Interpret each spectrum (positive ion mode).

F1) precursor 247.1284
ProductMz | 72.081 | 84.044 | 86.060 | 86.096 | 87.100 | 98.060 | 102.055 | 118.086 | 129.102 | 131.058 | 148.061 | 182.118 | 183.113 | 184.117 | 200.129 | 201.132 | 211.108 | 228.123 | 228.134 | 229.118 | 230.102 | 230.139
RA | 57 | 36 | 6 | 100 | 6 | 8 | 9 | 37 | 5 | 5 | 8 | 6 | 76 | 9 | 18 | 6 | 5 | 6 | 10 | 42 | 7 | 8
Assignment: C10H19N2O5+; most likely C10H18N2O5 as [M+H]+. No structure assigned. RT = 0.4 min.
Peak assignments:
- 72.081 C4H10N+
- 84.044 C4H6NO+
- 86.060 C4H8NO+
- 86.096 C5H12N+
- 98.060 C5H8NO+
- 102.055 C4H8NO2+
- 118.086 C5H12NO2+
- 129.102 C6H13N2O+
- 148.061 C5H10NO4+ (loss of C5H9NO)
- 183.113 C9H15N2O2+ (loss of CH2O2 + H2O)
- 211.108 C10H15N2O3+ (loss of 2 H2O)
- 229.118 C10H17N2O4+ (loss of H2O)
- 230.102 C10H16NO5+ (loss of NH3)
Possible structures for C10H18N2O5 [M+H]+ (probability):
- 49% H-glu-val-oh, CC(C)C(NC(=O)C(N)CCC(=O)O)C(=O)O
- 9% gamma-glutamylvaline, CC(C)C(NC(=O)CCC(N)C(=O)O)C(=O)O
- 42% other

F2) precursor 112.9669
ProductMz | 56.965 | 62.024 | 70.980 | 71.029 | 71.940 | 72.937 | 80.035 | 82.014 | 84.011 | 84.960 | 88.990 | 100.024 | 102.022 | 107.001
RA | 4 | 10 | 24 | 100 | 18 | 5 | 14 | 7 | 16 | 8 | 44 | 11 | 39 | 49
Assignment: No confident match or formula. RT = 0.2 min

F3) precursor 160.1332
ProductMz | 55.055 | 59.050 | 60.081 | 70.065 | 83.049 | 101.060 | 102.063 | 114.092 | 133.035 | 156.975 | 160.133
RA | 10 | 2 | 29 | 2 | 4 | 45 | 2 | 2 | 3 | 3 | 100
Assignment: Ion formula C8H18NO2+; adduct and structure open. RT = 0.3 min.
Peak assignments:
- 55.055 C4H7+
- 60.081 C3H10N+
- 83.049 C5H7O+ (loss of C3H11NO)
- 101.060 C5H9O2+ (loss of C3H9N)
- 114.092 C6H12NO+ (loss of C2H6O)
- 160.133 C8H18NO2+ (precursor)

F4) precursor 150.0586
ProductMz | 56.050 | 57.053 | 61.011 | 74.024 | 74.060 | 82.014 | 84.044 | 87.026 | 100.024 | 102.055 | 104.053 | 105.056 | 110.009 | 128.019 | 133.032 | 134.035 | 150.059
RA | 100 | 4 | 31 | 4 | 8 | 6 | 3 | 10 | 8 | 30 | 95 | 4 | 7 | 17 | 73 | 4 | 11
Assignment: Neutral formula C5H11NO2S ([M+H]+); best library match Methionine, SMILES CSCCC(N)C(=O)O. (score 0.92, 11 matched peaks). RT = 0.3 min.
Peak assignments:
- 56.050 C3H6N+ (loss of C2H6O2S)
- 61.011 C2H5S+ (loss of C3H7NO2)
- 74.024 C2H4NO2+ (loss of C3H8S)
- 74.060 C3H8NO+ (loss of C2H4OS)
- 84.044 C4H6NO+ (loss of CH6OS)
- 87.026 C4H7S+ (loss of CH5NO2)
- 102.055 C4H8NO2+ (loss of CH4S)
- 104.053 C4H10NS+ (loss of CH2O2)
- 133.032 C5H9O2S+ (loss of NH3)
- 150.059 C5H12NO2S+ (precursor)

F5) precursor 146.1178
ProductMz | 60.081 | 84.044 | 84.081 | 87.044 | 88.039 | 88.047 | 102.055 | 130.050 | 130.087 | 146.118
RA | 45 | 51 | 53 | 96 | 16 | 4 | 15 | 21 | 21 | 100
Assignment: Ion formula C7H16NO2+; adduct and structure open. RT = 0.3 min.
Peak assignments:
- 60.081 C3H10N+ (loss of C4H6O2)
- 84.044 C4H6NO+ (loss of C3H10O)
- 84.081 C5H10N+ (loss of C2H6O2)
- 87.044 C4H7O2+ (loss of C3H9N)
- 88.039 C3H6NO2+ (loss of C4H10)
- 102.055 C4H8NO2+ (loss of C3H8)
- 130.087 C6H12NO2+ (loss of CH4)
- 146.118 C7H16NO2+ (precursor)

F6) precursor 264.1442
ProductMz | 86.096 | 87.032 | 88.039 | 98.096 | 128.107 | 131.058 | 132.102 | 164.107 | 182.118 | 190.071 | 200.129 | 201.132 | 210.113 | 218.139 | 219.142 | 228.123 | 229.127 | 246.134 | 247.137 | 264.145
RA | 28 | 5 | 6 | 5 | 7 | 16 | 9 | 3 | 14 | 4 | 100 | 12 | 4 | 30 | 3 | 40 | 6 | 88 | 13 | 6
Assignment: Level 3: related to the [M+H]+ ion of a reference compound, CC(C)CC(NC(C=O)C(O)C(O)C(O)CO)C(=O)O, with -CH2O (-30.0106 Da). Likely C11H21NO6, observed as [M+H]+. Treat the relationship as a lead only. RT = 0.4 min.
Peak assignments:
- 86.096 C5H12N+
- 88.039 C3H6NO2+
- 98.096 C6H12N+
- 128.107 C7H14NO+
- 132.102 C6H14NO2+
- 164.107 C10H14NO+
- 182.118 C10H16NO2+ (loss of CH6O4)
- 190.071 C7H12NO5+ (loss of C4H10O)
- 200.129 C10H18NO3+ (loss of CH2O2 + H2O)
- 210.113 C11H16NO3+ (loss of 3 H2O)
- 218.139 C10H20NO4+ (loss of CH2O2)
- 228.123 C11H18NO4+ (loss of 2 H2O)
- 246.134 C11H20NO5+ (loss of H2O)
- 264.145 C11H22NO6+ (precursor)

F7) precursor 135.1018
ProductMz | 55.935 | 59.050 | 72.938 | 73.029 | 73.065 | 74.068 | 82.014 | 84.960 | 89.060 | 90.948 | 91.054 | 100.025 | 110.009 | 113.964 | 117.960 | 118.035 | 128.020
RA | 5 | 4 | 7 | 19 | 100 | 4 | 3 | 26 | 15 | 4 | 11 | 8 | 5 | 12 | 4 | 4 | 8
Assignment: C6H15O3+; most likely C6H14O3 as [M+H]+. No structure assigned. RT = 0.2 min.
Peak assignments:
- 73.029 C3H5O2+ (loss of C3H10O)
- 73.065 C4H9O+ (loss of C2H6O2)
- 89.060 C4H9O2+ (loss of C2H6O)
Possible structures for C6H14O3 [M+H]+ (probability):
- 44% 2-(2-Ethoxyethoxy)ethanol, CCOCCOCCO
- 56% other

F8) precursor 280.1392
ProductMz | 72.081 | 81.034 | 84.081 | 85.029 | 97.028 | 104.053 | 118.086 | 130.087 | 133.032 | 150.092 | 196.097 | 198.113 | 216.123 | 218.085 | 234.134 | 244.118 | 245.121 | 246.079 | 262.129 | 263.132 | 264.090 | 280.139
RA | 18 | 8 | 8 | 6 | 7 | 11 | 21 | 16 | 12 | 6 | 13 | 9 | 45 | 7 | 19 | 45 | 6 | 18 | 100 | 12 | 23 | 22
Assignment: C11H22NO7+; most likely C11H21NO7 as [M+H]+. No structure assigned. RT = 0.3 min.
Peak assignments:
- 72.081 C4H10N+
- 81.034 C5H5O+
- 84.081 C5H10N+
- 85.029 C4H5O2+
- 97.028 C5H5O2+
- 118.086 C5H12NO2+
- 130.087 C6H12NO2+
- 150.092 C9H12NO+
- 196.097 C10H14NO3+ (loss of CH8O4)
- 198.113 C10H16NO3+ (loss of CH6O4)
- 216.123 C10H18NO4+ (loss of CH2O2 + H2O)
- 234.134 C10H20NO5+ (loss of CH2O2)
- 244.118 C11H18NO5+ (loss of 2 H2O)
- 262.129 C11H20NO6+ (loss of H2O)
- 280.139 C11H22NO7+ (precursor)
Possible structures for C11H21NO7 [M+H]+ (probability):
- 15% N-(1-Deoxy-1-fructosyl)valine, CC(C)C(NCC1(O)OC(CO)C(O)C1O)C(=O)O
- 8% CC(C)C(NCC(=O)C(O)C(O)C(O)CO)C(=O)O
- 7% N-(1-deoxy-fructopyranos-1-yl)-valine betaine, CC(C)C(NCC1(O)OCC(O)C(O)C1O)C(=O)O
- 70% other

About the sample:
Source: Homo sapiens
Instrument: Q Exactive
Study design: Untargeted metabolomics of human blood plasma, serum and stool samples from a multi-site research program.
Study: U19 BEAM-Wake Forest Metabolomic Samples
Keywords: Serum, Plasma, Fecal
